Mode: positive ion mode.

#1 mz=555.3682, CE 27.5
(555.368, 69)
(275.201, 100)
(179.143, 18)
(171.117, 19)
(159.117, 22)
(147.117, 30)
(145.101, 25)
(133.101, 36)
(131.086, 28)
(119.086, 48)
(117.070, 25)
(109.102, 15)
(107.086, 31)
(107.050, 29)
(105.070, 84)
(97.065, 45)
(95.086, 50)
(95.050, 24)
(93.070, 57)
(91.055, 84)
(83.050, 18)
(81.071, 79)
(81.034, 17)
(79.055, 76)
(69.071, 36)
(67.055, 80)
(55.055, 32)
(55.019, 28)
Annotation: Ion formula C34H51O6+; adduct and structure open. Estimated probability 0.98.

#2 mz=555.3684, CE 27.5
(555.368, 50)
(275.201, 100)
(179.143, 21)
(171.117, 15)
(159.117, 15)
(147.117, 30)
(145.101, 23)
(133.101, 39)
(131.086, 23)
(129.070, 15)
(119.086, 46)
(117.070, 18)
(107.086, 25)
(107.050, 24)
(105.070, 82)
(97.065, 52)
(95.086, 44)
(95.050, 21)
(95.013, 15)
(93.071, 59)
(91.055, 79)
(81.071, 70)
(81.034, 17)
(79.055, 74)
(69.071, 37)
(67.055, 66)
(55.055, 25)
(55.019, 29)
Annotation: Ion formula C34H51O6+; adduct and structure open. Estimated probability 0.98.

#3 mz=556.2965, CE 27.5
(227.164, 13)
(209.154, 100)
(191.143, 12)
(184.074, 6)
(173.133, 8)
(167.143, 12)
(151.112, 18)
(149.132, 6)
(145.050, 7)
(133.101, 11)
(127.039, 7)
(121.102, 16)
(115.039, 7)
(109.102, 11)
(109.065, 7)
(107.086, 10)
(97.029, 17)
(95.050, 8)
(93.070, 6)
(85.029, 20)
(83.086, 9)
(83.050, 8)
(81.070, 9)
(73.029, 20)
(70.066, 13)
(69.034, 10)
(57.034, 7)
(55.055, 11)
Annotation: C24H46NO13+; most likely C24H42O13 as [M+NH4]+. No structure assigned. Estimated probability 0.98.

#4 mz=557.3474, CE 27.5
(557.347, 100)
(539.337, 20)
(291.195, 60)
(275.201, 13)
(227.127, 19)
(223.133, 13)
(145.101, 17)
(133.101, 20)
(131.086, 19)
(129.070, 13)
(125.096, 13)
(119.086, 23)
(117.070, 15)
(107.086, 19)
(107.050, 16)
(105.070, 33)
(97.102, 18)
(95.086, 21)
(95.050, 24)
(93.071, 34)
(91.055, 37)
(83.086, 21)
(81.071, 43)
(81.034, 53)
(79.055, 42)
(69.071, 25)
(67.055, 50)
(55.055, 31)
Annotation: Ion formula C33H49O7+; adduct and structure open. Estimated probability 0.93.

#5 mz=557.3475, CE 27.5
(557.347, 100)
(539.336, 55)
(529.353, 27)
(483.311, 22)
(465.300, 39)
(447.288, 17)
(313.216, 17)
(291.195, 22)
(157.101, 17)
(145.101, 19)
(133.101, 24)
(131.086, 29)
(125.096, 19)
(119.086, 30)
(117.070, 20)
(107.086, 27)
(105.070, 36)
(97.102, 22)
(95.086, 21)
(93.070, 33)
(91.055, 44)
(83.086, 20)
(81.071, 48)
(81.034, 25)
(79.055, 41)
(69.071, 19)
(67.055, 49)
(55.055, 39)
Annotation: Ion formula C33H49O7+; adduct and structure open. Estimated probability 0.97.

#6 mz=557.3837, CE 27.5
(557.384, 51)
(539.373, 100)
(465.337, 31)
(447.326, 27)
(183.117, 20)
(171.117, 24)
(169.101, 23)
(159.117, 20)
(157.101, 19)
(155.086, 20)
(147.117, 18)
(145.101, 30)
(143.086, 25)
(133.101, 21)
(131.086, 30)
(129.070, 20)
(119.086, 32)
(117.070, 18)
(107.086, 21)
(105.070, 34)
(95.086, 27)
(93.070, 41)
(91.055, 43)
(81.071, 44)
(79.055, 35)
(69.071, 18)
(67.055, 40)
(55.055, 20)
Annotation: Ion formula C34H53O6+; adduct and structure open. Estimated probability 1.00.

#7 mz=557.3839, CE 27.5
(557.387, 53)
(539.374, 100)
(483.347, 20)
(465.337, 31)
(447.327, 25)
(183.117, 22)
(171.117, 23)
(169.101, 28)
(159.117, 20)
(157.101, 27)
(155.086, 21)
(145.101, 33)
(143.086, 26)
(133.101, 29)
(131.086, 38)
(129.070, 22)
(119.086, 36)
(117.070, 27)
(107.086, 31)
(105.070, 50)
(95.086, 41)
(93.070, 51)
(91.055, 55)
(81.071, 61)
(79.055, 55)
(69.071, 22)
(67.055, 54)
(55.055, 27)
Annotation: Ion formula C34H53O6+; adduct and structure open. Estimated probability 1.00.

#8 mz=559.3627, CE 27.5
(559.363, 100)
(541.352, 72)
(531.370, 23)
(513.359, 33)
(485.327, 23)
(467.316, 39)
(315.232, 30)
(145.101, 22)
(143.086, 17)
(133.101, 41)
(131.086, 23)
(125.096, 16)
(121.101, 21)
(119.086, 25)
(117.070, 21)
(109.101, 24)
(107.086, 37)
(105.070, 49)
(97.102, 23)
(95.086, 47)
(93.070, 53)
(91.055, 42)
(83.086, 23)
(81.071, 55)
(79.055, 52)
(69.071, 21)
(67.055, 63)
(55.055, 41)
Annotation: Ion formula C33H51O7+; adduct and structure open. Estimated probability 0.95.

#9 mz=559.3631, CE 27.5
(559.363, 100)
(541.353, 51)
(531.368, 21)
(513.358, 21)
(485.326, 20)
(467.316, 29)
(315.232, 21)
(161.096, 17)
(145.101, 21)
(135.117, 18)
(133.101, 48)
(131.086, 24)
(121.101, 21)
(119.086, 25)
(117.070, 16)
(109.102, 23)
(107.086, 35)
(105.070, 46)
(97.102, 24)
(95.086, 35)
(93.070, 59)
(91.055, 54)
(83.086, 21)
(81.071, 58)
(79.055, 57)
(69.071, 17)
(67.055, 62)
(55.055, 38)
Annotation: Ion formula C33H51O7+; adduct and structure open. Estimated probability 0.95.

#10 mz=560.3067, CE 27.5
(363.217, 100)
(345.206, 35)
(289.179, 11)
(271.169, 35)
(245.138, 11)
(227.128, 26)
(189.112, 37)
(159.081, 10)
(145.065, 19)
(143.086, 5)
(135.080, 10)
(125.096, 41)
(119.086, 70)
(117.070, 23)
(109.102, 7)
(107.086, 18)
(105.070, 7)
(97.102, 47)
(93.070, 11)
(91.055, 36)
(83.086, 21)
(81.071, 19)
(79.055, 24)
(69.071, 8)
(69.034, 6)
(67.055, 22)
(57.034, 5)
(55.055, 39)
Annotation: C27H46NO11+; most likely C27H42O11 as [M+NH4]+. No structure assigned. Estimated probability 0.99.

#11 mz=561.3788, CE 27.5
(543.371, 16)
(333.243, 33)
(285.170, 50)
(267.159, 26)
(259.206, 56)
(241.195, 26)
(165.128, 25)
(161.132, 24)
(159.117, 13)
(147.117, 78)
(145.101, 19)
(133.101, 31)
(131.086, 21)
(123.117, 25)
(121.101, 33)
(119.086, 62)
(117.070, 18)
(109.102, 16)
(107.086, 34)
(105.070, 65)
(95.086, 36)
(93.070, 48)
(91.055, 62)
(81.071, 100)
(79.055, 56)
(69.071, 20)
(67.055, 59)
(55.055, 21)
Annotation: Ion formula C33H53O7+; adduct and structure open. Estimated probability 0.98.

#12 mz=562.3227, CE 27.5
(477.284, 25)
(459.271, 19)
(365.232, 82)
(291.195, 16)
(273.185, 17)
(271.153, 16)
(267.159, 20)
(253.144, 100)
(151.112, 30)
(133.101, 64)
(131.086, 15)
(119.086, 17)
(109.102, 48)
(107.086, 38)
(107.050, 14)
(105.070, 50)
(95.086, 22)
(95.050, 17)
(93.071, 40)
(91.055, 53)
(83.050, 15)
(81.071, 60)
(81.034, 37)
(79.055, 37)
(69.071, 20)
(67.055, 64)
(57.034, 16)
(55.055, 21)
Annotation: C27H48NO11+; most likely C27H44O11 as [M+NH4]+. No structure assigned. Estimated probability 0.99.

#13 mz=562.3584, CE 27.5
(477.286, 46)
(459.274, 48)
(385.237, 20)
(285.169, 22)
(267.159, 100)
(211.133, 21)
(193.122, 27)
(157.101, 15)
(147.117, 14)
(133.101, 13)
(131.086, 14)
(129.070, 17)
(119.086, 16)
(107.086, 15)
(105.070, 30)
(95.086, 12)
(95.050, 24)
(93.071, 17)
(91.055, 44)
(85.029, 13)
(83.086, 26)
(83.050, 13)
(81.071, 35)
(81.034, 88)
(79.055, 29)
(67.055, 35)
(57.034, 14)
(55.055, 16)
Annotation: C28H52NO10+; most likely C28H48O10 as [M+NH4]+. No structure assigned. Estimated probability 0.98.

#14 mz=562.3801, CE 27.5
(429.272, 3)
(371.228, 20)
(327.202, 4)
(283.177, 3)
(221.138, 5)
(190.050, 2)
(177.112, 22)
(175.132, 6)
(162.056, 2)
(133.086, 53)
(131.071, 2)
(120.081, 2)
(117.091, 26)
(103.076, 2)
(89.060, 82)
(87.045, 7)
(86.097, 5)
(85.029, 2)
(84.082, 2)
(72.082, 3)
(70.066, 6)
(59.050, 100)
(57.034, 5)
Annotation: C25H56NO12+; most likely C25H52O12 as [M+NH4]+. No structure assigned. Estimated probability 0.98.
Candidates for C25H52O12 [M+NH4]+, with the chance of each: 13% CC(CO)OCC(C)OCC(C)OCCOCCOCCOCCOCCOCCOCCOCCO (in silico); 87% other

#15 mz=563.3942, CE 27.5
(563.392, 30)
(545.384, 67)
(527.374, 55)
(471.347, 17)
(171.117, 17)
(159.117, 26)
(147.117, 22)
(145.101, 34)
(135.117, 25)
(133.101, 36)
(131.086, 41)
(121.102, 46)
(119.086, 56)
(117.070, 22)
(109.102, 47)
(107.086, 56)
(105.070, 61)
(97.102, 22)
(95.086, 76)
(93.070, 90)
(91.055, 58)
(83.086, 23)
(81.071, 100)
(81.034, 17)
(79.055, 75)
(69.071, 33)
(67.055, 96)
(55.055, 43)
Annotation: Ion formula C33H55O7+; adduct and structure open. Estimated probability 0.98.

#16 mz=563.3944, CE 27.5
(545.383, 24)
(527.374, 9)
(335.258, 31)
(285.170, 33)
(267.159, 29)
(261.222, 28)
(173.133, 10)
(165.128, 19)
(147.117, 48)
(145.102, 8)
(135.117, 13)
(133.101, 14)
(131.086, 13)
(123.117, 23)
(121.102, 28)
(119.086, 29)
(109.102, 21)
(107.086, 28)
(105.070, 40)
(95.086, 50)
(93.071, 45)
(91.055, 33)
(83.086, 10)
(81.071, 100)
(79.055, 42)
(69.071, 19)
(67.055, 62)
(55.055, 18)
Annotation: Ion formula C33H55O7+; adduct and structure open. Estimated probability 0.98.

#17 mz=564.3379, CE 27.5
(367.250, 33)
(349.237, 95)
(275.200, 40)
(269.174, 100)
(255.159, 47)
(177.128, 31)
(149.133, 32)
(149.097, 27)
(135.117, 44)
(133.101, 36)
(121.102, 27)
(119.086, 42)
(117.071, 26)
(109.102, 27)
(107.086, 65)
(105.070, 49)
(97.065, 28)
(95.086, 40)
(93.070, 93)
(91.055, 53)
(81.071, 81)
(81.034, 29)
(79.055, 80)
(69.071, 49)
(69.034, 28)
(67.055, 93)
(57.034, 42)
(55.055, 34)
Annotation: C27H50NO11+; most likely C27H46O11 as [M+NH4]+. No structure assigned. Estimated probability 0.94.

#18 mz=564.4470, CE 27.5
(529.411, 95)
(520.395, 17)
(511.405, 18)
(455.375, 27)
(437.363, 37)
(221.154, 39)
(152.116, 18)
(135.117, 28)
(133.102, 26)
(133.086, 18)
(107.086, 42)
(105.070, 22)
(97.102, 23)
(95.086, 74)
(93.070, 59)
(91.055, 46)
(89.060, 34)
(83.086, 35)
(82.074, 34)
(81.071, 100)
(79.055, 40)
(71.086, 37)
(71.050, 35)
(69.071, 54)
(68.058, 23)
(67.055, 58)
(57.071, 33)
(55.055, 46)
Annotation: C30H62NO8+; most likely C30H58O8 as [M+NH4]+. No structure assigned. Estimated probability 0.95.
Candidates for C30H58O8 [M+NH4]+, with the chance of each: 12% bis(2,3-dihydroxypropyl) tetracosanedioate, O=C(CCCCCCCCCCCCCCCCCCCCCCC(=O)OCC(O)CO)OCC(O)CO; 4% CC(=CCC(=O)OCC(O)COCC(O)COCC(O)CO)CCCC(C)CCCC(C)CCCC(C)C; 84% other

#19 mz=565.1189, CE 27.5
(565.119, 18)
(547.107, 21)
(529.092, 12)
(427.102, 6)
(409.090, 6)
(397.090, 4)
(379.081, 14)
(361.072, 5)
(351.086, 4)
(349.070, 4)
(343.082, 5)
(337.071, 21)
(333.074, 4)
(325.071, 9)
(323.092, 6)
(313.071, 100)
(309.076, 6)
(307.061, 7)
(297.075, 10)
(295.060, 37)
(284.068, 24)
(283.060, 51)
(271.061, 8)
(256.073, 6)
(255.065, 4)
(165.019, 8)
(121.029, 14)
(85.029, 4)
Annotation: Ion formula C25H25O15+; adduct and structure open. Estimated probability 0.99.

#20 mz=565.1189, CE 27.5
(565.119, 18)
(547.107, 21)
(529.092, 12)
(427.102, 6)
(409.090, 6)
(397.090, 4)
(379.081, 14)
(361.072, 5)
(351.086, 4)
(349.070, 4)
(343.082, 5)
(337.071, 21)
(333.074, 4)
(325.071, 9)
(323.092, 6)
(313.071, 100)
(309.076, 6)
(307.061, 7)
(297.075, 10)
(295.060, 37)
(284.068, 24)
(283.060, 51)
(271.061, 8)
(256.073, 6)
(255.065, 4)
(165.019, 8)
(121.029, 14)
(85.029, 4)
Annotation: Ion formula C25H25O15+; adduct and structure open. Estimated probability 0.99.

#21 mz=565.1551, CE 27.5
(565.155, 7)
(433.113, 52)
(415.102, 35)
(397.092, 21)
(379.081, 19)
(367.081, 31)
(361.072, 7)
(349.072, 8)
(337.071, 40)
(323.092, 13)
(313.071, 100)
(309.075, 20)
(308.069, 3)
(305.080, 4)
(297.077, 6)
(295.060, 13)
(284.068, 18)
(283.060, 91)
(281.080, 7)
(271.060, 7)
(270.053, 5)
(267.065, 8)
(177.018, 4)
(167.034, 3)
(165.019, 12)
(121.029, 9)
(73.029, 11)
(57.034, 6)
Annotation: C26H29O14+; most likely C26H28O14 as [M+H]+. No structure assigned. Estimated probability 0.92.
Candidates for C26H28O14 [M+H]+, with the chance of each: 33% O=c1cc(-c2ccc(O)cc2)oc2c(C3OC(CO)C(O)C(O)C3OC3OCC(O)C(O)C3O)c(O)cc(O)c12; 13% Isovitexin 2''-O-arabinoside, O=c1cc(-c2ccc(O)cc2)oc2cc(O)c(C3OC(CO)C(O)C(O)C3OC3OCC(O)C(O)C3O)c(O)c12; 54% other

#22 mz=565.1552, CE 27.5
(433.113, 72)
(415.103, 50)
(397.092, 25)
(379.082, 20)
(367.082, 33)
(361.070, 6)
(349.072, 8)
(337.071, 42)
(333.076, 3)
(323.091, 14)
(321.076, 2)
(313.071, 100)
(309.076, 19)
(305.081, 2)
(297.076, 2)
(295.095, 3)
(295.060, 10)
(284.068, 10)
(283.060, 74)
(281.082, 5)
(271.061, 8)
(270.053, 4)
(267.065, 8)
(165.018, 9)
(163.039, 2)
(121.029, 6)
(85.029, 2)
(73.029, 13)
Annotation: C26H29O14+; most likely C26H28O14 as [M+H]+. No structure assigned. Estimated probability 0.95.
Candidates for C26H28O14 [M+H]+, with the chance of each: 34% O=c1cc(-c2ccc(O)cc2)oc2c(C3OC(CO)C(O)C(O)C3OC3OCC(O)C(O)C3O)c(O)cc(O)c12; 13% Isovitexin 2''-O-arabinoside, O=c1cc(-c2ccc(O)cc2)oc2cc(O)c(C3OC(CO)C(O)C(O)C3OC3OCC(O)C(O)C3O)c(O)c12; 53% other

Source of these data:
Study organism: Tamarindus indica
Acquired on: Q Exactive
Data set: Reference metabolome of Tamarindus indica, several tissues, redundant spectra removed
